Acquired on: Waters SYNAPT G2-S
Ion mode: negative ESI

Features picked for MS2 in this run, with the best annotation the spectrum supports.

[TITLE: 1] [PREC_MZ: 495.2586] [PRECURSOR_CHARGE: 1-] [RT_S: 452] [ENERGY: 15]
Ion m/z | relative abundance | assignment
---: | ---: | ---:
75.007 | 1 | 
85.029 | 2 | C4H5O2-
113.024 | 3 | C5H5O3-
319.228 | 1 | C20H31O3-
377.230 | 2 | 
433.260 | 2 | C25H37O6-
434.262 | 1 | 
477.249 | 2 | C26H37O8-
478.253 | 1 | 
495.259 | 100 | C26H39O9- precursor
$$$$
C26H39O9-; most likely C26H40O9 as [M-H]-. No structure assigned. Estimated probability 0.98.
Ranked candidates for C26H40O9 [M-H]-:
  CC12CCC3C4CCC(O)CC4CCC3C1CCC2C(=O)COC1OC(C(=O)O)C(O)C(O)C1O 0.28
  O=C(O)CCCC=CCC=CCC=CCC=CCCCCCOC1OC(C(=O)O)C(O)C(O)C1O 0.08
  Virescenoside F, C=CC1(C)CCC2C(=CCC3C2(C)CC(O)C(O)C3(C)COC2OC(C(=O)O)C(O)C(O)C2O)C1 0.05
  something else 0.59

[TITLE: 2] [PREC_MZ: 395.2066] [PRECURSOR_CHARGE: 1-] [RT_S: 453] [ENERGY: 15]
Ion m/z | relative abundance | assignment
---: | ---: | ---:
75.008 | 2 | C2H3O3-
85.029 | 6 | C4H5O2-
87.009 | 1 | C3H3O3-
95.014 | 1 | C5H3O2-
113.024 | 8 | C5H5O3-
117.020 | 1 | C4H5O4-
219.175 | 3 | C15H23O-
277.182 | 1 | C17H25O3-
377.197 | 4 | C21H29O6-
395.207 | 100 | C21H31O7- precursor
$$$$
The ion is C21H31O7-. Estimated probability 0.97.

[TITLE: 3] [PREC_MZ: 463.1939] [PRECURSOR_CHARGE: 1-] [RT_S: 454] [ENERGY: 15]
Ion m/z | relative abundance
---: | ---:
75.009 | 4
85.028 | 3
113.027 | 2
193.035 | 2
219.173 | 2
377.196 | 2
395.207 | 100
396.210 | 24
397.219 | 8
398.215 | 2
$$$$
C22H32NaO9-; most likely C21H32O7 as [M-H+HCOONa]-. No structure assigned. Another ion of the same compound would help confirm this. Estimated probability 0.91.

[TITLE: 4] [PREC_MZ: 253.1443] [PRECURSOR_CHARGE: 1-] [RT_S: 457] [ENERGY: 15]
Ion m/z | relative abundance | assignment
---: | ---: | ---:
115.077 | 12 | C6H11O2-
123.080 | 2 | 
163.117 | 3 | 
179.144 | 100 | C12H19O-
180.148 | 10 | 
189.127 | 2 | 
191.145 | 20 | C13H19O-
223.133 | 7 | C13H19O3-
224.137 | 2 | 
253.144 | 19 | C14H21O4- precursor
$$$$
C14H21O4-; most likely C14H22O4 as [M-H]-. No structure assigned. Estimated probability 0.97.
